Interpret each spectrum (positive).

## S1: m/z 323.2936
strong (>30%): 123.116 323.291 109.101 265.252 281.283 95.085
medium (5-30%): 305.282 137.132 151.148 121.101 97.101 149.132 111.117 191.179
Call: Composition C21H39O2+; not identified further. Estimated probability 1.00. It comes off at 1307 s.
Assigned peaks: m/z 323.291 precursor; m/z 305.282 C21H37O+ (loss of H2O); m/z 281.283 C19H37O+ (loss of C2H2O); m/z 265.252 C18H33O+ (loss of C3H6O); m/z 191.179 C14H23+; m/z 151.148 C11H19+; m/z 149.132 C11H17+; m/z 137.132 C10H17+; m/z 123.116 C9H15+; m/z 121.101 C9H13+; m/z 111.117 C8H15+; m/z 109.101 C8H13+; m/z 97.101 C7H13+; m/z 95.085 C7H11+

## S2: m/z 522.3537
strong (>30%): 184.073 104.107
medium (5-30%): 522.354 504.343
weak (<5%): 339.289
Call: Fragments are those of a lysophosphatidylcholine. Mass fits LPC 18:1, C26H52NO7P, as [M+H]+. It comes off at 1256 s.
Assigned peaks: m/z 522.354 precursor; m/z 504.343 C26H51NO6P+ (loss of H2O); m/z 184.073 C5H15NO4P+; m/z 104.107 C5H14NO+

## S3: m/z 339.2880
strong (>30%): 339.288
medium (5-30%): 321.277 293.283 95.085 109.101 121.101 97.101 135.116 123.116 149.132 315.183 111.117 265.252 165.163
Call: C21H39O3+; most likely C21H38O3 as [M+H]+. No structure assigned. Estimated probability 0.74. It comes off at 1247 s.
Assigned peaks: m/z 339.288 precursor; m/z 321.277 C21H37O2+ (loss of H2O); m/z 293.283 C20H37O+ (loss of CH2O2); m/z 265.252 C18H33O+ (loss of C3H6O2); m/z 165.163 C12H21+; m/z 149.132 C11H17+; m/z 135.116 C10H15+; m/z 123.116 C9H15+; m/z 121.101 C9H13+; m/z 111.117 C8H15+; m/z 109.101 C8H13+; m/z 97.101 C7H13+; m/z 95.085 C7H11+

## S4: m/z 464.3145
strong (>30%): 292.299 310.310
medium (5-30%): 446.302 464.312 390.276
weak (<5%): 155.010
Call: [M+H]+ of LPE O-18:2, C23H46NO6P. Estimated probability 0.95. It comes off at 1428 s.
Assigned peaks: m/z 464.312 precursor; m/z 446.302 C23H45NO5P+ (loss of H2O); m/z 390.276 C20H41NO4P+ (loss of C3H6O2); m/z 310.310 C20H40NO+; m/z 292.299 C20H38N+; m/z 155.010 C3H8O5P+

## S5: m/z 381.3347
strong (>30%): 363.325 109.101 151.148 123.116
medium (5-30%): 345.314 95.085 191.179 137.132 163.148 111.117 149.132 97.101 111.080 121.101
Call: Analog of FA 22:1; mass difference +42.0106, +C2H2O. 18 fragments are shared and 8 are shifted. Ion C24H45O3+, neutral C24H44O3. The link is tentative. It comes off at 1275 s.
Assigned peaks: m/z 363.325 C24H43O2+ (loss of H2O); m/z 345.314 C24H41O+ (loss of 2 H2O); m/z 191.179 C14H23+; m/z 163.148 C12H19+; m/z 151.148 C11H19+; m/z 149.132 C11H17+; m/z 137.132 C10H17+; m/z 123.116 C9H15+; m/z 121.101 C9H13+; m/z 111.117 C8H15+; m/z 111.080 C7H11O+; m/z 109.101 C8H13+; m/z 97.101 C7H13+; m/z 95.085 C7H11+

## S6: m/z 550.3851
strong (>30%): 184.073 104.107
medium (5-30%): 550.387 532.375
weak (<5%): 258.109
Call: Fragments are those of a lysophosphatidylcholine. Mass fits LPC 20:1, C28H56NO7P, as [M+H]+. It comes off at 1520 s.
Assigned peaks: m/z 550.387 precursor; m/z 532.375 C28H55NO6P+ (loss of H2O); m/z 184.073 C5H15NO4P+; m/z 104.107 C5H14NO+

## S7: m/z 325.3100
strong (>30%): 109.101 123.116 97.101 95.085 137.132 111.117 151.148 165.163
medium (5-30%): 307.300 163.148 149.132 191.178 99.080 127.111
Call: C21H41O2+; most likely C21H40O2 as [M+H]+. No structure assigned. Estimated probability 0.90. It comes off at 1372 s.
Assigned peaks: m/z 307.300 C21H39O+ (loss of H2O); m/z 165.163 C12H21+; m/z 163.148 C12H19+; m/z 151.148 C11H19+; m/z 149.132 C11H17+; m/z 137.132 C10H17+; m/z 127.111 C8H15O+; m/z 123.116 C9H15+; m/z 111.117 C8H15+; m/z 109.101 C8H13+; m/z 99.080 C6H11O+; m/z 97.101 C7H13+; m/z 95.085 C7H11+

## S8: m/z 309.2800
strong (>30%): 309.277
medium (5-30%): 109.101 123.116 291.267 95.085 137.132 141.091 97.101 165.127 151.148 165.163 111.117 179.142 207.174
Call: Composition C20H37O2+; not identified further. Estimated probability 1.00. It comes off at 1609 s.
Assigned peaks: m/z 309.277 precursor; m/z 291.267 C20H35O+ (loss of H2O); m/z 207.174 C14H23O+; m/z 179.142 C12H19O+; m/z 165.163 C12H21+; m/z 165.127 C11H17O+; m/z 151.148 C11H19+; m/z 141.091 C8H13O2+; m/z 137.132 C10H17+; m/z 123.116 C9H15+; m/z 111.117 C8H15+; m/z 109.101 C8H13+; m/z 97.101 C7H13+; m/z 95.085 C7H11+

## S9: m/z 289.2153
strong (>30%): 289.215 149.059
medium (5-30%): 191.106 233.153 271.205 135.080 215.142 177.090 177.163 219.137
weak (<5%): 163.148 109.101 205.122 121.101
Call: Composition C19H29O2+; not identified further. Estimated probability 0.96. It comes off at 1347 s.
Assigned peaks: m/z 289.215 precursor; m/z 271.205 C19H27O+ (loss of H2O); m/z 233.153 C15H21O2+ (loss of C4H8); m/z 219.137 C14H19O2+ (loss of C5H10); m/z 215.142 C15H19O+ (loss of C4H10O); m/z 205.122 C13H17O2+ (loss of C6H12); m/z 191.106 C12H15O2+ (loss of C7H14); m/z 177.163 C13H21+; m/z 177.090 C11H13O2+; m/z 163.148 C12H19+; m/z 149.059 C9H9O2+; m/z 135.080 C9H11O+; m/z 121.101 C9H13+; m/z 109.101 C8H13+

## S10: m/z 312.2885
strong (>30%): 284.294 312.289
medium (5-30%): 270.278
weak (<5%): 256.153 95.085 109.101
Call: C19H38NO2+; most likely C19H37NO2 as [M+H]+. No structure assigned. Estimated probability 0.72. It comes off at 1040 s.
Assigned peaks: m/z 312.289 precursor; m/z 284.294 C18H38NO+ (loss of CO); m/z 270.278 C17H36NO+ (loss of C2H2O)
Ranked candidates for C19H37NO2 [M+H]+: 0.19 N-formyloctadecanamide, CCCCCCCCCCCCCCCCCC(=O)NC=O; 0.81 something else

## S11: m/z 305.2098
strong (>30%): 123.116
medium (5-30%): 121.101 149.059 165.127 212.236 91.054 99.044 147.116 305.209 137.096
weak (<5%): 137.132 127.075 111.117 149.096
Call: Composition C19H29O3+; not identified further. Estimated probability 0.98. It comes off at 947 s.
Assigned peaks: m/z 305.209 precursor; m/z 165.127 C11H17O+; m/z 149.059 C9H9O2+; m/z 147.116 C11H15+; m/z 137.132 C10H17+; m/z 137.096 C9H13O+; m/z 127.075 C7H11O2+; m/z 123.116 C9H15+; m/z 121.101 C9H13+; m/z 111.117 C8H15+; m/z 99.044 C5H7O2+; m/z 91.054 C7H7+

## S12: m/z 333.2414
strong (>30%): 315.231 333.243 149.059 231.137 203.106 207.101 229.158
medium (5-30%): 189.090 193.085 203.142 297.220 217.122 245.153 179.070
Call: Composition C21H33O3+; not identified further. Estimated probability 0.99. It comes off at 1307 s.
Assigned peaks: m/z 333.243 precursor; m/z 315.231 C21H31O2+ (loss of H2O); m/z 297.220 C21H29O+ (loss of 2 H2O); m/z 245.153 C16H21O2+ (loss of C5H12O); m/z 231.137 C15H19O2+; m/z 229.158 C16H21O+; m/z 217.122 C14H17O2+; m/z 207.101 C12H15O3+; m/z 203.142 C14H19O+; m/z 203.106 C13H15O2+; m/z 193.085 C11H13O3+; m/z 189.090 C12H13O2+; m/z 179.070 C10H11O3+; m/z 149.059 C9H9O2+

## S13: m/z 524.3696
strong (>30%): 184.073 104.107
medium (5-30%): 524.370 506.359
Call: LPC 18:0, C26H54NO7P, [M+H]+; lysophosphatidylcholine by its class-specific fragments. It comes off at 1477 s.
Assigned peaks: m/z 524.370 precursor; m/z 506.359 C26H53NO6P+ (loss of H2O); m/z 184.073 C5H15NO4P+; m/z 104.107 C5H14NO+

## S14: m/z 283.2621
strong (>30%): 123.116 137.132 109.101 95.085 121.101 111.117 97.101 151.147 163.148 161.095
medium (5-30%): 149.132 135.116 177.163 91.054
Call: C18H35O2+; most likely C18H34O2 as [M+H]+. No structure assigned. Estimated probability 0.90. It comes off at 958 s.
Assigned peaks: m/z 151.147 C11H19+; m/z 149.132 C11H17+; m/z 137.132 C10H17+; m/z 135.116 C10H15+; m/z 123.116 C9H15+; m/z 121.101 C9H13+; m/z 111.117 C8H15+; m/z 109.101 C8H13+; m/z 97.101 C7H13+; m/z 95.085 C7H11+; m/z 91.054 C7H7+

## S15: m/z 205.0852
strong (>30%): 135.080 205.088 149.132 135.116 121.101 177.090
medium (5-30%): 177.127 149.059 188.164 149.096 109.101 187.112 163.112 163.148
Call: Composition C12H13O3+; not identified further. Estimated probability 0.94. It comes off at 1126 s.
Assigned peaks: m/z 177.090 C11H13O2+ (loss of CO); m/z 149.096 C10H13O+ (loss of C2O2); m/z 149.059 C9H9O2+ (loss of C3H4O); m/z 135.080 C9H11O+ (loss of C3H2O2); m/z 121.101 C9H13+ (loss of C3O3)

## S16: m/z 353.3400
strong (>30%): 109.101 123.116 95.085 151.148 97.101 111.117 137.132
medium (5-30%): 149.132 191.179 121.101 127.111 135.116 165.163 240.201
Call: C23H45O2+; most likely C23H44O2 as [M+H]+. No structure assigned. Estimated probability 0.92. It comes off at 1550 s.
Assigned peaks: m/z 191.179 C14H23+; m/z 165.163 C12H21+; m/z 151.148 C11H19+; m/z 149.132 C11H17+; m/z 137.132 C10H17+; m/z 135.116 C10H15+; m/z 127.111 C8H15O+; m/z 123.116 C9H15+; m/z 121.101 C9H13+; m/z 111.117 C8H15+; m/z 109.101 C8H13+; m/z 97.101 C7H13+; m/z 95.085 C7H11+

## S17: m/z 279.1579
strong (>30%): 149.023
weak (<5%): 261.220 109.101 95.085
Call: Tentative: Dibutyl phthalate (C16H22O4, [M+H]+), CCCCOC(=O)c1ccccc1C(=O)OCCCC, or a close isomer. It comes off at 1044 s.
Assigned peaks: m/z 149.023 C8H5O3+; m/z 109.101 C8H13+; m/z 95.085 C7H11+

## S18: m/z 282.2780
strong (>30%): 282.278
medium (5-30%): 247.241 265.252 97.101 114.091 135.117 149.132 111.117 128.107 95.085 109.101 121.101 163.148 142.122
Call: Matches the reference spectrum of FA 18:1 amide: C18H35NO, ion [M+H]+. It comes off at 1590 s.
Assigned peaks: m/z 282.278 precursor; m/z 265.252 C18H33O+ (loss of NH3); m/z 247.241 C18H31+ (loss of H2O + NH3); m/z 149.132 C11H17+; m/z 142.122 C8H16NO+; m/z 135.117 C10H15+; m/z 128.107 C7H14NO+; m/z 121.101 C9H13+; m/z 114.091 C6H12NO+; m/z 111.117 C8H15+; m/z 109.101 C8H13+; m/z 97.101 C7H13+; m/z 95.085 C7H11+

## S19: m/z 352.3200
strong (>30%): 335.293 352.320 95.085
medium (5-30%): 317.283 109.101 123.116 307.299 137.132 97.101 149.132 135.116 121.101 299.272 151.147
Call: Composition C22H42NO2+; not identified further. Estimated probability 0.99. It comes off at 1370 s.
Assigned peaks: m/z 352.320 precursor; m/z 335.293 C22H39O2+ (loss of NH3); m/z 317.283 C22H37O+ (loss of H2O + NH3); m/z 307.299 C21H39O+ (loss of CH3NO); m/z 299.272 C22H35+ (loss of 2 H2O + NH3); m/z 151.147 C11H19+; m/z 149.132 C11H17+; m/z 137.132 C10H17+; m/z 135.116 C10H15+; m/z 123.116 C9H15+; m/z 121.101 C9H13+; m/z 109.101 C8H13+; m/z 97.101 C7H13+; m/z 95.085 C7H11+

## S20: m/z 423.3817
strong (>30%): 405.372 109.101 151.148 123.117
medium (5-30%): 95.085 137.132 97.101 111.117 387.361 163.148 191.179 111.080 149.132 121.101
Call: Composition C27H51O3+; not identified further. Estimated probability 0.93. It comes off at 1571 s.
Assigned peaks: m/z 405.372 C27H49O2+ (loss of H2O); m/z 387.361 C27H47O+ (loss of 2 H2O); m/z 191.179 C14H23+; m/z 163.148 C12H19+; m/z 151.148 C11H19+; m/z 149.132 C11H17+; m/z 137.132 C10H17+; m/z 123.117 C9H15+; m/z 121.101 C9H13+; m/z 111.117 C8H15+; m/z 111.080 C7H11O+; m/z 109.101 C8H13+; m/z 97.101 C7H13+; m/z 95.085 C7H11+

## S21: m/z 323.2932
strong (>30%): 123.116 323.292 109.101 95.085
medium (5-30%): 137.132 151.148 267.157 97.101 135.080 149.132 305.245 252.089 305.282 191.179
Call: Tentative composition C21H39O2+. Estimated probability 0.79. It comes off at 1150 s.
Assigned peaks: m/z 323.292 precursor; m/z 305.282 C21H37O+ (loss of H2O); m/z 191.179 C14H23+; m/z 151.148 C11H19+; m/z 149.132 C11H17+; m/z 137.132 C10H17+; m/z 135.080 C9H11O+; m/z 123.116 C9H15+; m/z 109.101 C8H13+; m/z 97.101 C7H13+; m/z 95.085 C7H11+

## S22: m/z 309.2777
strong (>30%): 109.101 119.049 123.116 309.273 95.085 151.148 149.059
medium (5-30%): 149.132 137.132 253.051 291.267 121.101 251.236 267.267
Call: Composition C20H37O2+; not identified further. May be an in-source fragment. Estimated probability 0.92. It comes off at 1130 s.
Assigned peaks: m/z 291.267 C20H35O+ (loss of H2O); m/z 267.267 C18H35O+ (loss of C2H2O); m/z 251.236 C17H31O+ (loss of C3H6O); m/z 151.148 C11H19+; m/z 149.132 C11H17+; m/z 137.132 C10H17+; m/z 123.116 C9H15+; m/z 121.101 C9H13+; m/z 109.101 C8H13+; m/z 95.085 C7H11+

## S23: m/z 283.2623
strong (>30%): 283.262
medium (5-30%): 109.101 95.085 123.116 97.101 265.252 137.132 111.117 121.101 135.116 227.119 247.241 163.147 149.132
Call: C18H35O2+; most likely C18H34O2 as [M+H]+. No structure assigned. Estimated probability 0.92. It comes off at 1302 s.
Assigned peaks: m/z 283.262 precursor; m/z 265.252 C18H33O+ (loss of H2O); m/z 247.241 C18H31+ (loss of 2 H2O); m/z 149.132 C11H17+; m/z 137.132 C10H17+; m/z 135.116 C10H15+; m/z 123.116 C9H15+; m/z 121.101 C9H13+; m/z 111.117 C8H15+; m/z 109.101 C8H13+; m/z 97.101 C7H13+; m/z 95.085 C7H11+

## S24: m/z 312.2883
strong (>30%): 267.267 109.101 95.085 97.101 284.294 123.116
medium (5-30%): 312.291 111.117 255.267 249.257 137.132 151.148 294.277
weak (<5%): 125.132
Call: C19H38NO2+; most likely C19H37NO2 as [M+H]+. No structure assigned. Estimated probability 0.86. It comes off at 1560 s.
Assigned peaks: m/z 312.291 precursor; m/z 294.277 C19H36NO+ (loss of H2O); m/z 284.294 C18H38NO+ (loss of CO); m/z 267.267 C18H35O+ (loss of CH3NO); m/z 255.267 C17H35O+ (loss of C2H3NO); m/z 249.257 C18H33+ (loss of CH5NO2); m/z 151.148 C11H19+; m/z 137.132 C10H17+; m/z 125.132 C9H17+; m/z 123.116 C9H15+; m/z 111.117 C8H15+; m/z 109.101 C8H13+; m/z 97.101 C7H13+; m/z 95.085 C7H11+
Ranked candidates for C19H37NO2 [M+H]+: 0.15 CCCCCCCCCCCCCCCC(=O)CCNC=O (in silico); 0.03 N-formyloctadecanamide, CCCCCCCCCCCCCCCCCC(=O)NC=O; 0.82 something else

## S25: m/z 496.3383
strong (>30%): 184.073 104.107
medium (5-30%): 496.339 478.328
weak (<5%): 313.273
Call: [M+H]+ of LPC 16:0, C24H50NO7P (rule-based lipid annotation). It comes off at 1190 s.
Assigned peaks: m/z 496.339 precursor; m/z 478.328 C24H49NO6P+ (loss of H2O); m/z 184.073 C5H15NO4P+; m/z 104.107 C5H14NO+

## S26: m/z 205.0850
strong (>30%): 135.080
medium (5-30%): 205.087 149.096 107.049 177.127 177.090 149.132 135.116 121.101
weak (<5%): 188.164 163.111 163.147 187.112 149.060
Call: Composition C12H13O3+; not identified further. Estimated probability 0.94. It comes off at 1002 s.
Assigned peaks: m/z 205.087 precursor; m/z 177.090 C11H13O2+ (loss of CO); m/z 149.096 C10H13O+ (loss of C2O2); m/z 135.080 C9H11O+ (loss of C3H2O2); m/z 121.101 C9H13+ (loss of C3O3); m/z 107.049 C7H7O+ (loss of C5H6O2)

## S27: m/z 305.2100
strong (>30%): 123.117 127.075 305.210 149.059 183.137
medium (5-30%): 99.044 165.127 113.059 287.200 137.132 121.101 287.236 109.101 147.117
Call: Composition C19H29O3+; not identified further. Estimated probability 0.98. It comes off at 1015 s.
Assigned peaks: m/z 305.210 precursor; m/z 287.200 C19H27O2+ (loss of H2O); m/z 183.137 C11H19O2+; m/z 165.127 C11H17O+; m/z 149.059 C9H9O2+; m/z 147.117 C11H15+; m/z 137.132 C10H17+; m/z 127.075 C7H11O2+; m/z 123.117 C9H15+; m/z 121.101 C9H13+; m/z 113.059 C6H9O2+; m/z 109.101 C8H13+; m/z 99.044 C5H7O2+

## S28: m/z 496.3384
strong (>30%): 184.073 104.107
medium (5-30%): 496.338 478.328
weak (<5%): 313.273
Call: LPC 16:0, C24H50NO7P, [M+H]+; lysophosphatidylcholine by its class-specific fragments. It comes off at 1256 s.
Assigned peaks: m/z 496.338 precursor; m/z 478.328 C24H49NO6P+ (loss of H2O); m/z 184.073 C5H15NO4P+; m/z 104.107 C5H14NO+

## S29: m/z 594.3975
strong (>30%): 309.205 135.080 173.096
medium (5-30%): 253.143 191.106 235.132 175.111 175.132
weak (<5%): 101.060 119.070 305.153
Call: C33H56NO8+; most likely C33H52O8 as [M+NH4]+. No structure assigned. Likely class: Benzene and substituted derivatives. Estimated probability 0.99. It comes off at 993 s.
Assigned peaks: m/z 309.205 C18H29O4+; m/z 253.143 C14H21O4+; m/z 235.132 C14H19O3+; m/z 191.106 C12H15O2+; m/z 175.132 C9H19O3+; m/z 175.111 C12H15O+; m/z 173.096 C12H13O+; m/z 135.080 C9H11O+; m/z 101.060 C5H9O2+
Ranked candidates for C33H52O8 [M+NH4]+: 0.21 CCCCOCCOCC(O)COc1ccc(C(C)(C)c2ccc(OCC(O)COCCOCCCC)cc2)cc1 (in silico); 0.79 something else

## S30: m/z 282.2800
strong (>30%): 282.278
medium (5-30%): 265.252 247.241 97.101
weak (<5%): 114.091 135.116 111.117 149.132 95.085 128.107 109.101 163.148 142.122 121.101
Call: [M+H]+ of FA 18:1 amide, C18H35NO; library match, given at the level the spectrum supports. Class: fatty acid amide. It comes off at 1533 s.
Assigned peaks: m/z 282.278 precursor; m/z 265.252 C18H33O+ (loss of NH3); m/z 247.241 C18H31+ (loss of H2O + NH3); m/z 149.132 C11H17+; m/z 142.122 C8H16NO+; m/z 135.116 C10H15+; m/z 128.107 C7H14NO+; m/z 121.101 C9H13+; m/z 114.091 C6H12NO+; m/z 111.117 C8H15+; m/z 109.101 C8H13+; m/z 97.101 C7H13+; m/z 95.085 C7H11+

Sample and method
Sample origin: Homo sapiens
MS platform: LTQ Orbitrap Velos
Material: primary human airway epithelial cells
Treatment: mock infection
Method: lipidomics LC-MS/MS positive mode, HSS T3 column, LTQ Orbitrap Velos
Time: 36 h
Title: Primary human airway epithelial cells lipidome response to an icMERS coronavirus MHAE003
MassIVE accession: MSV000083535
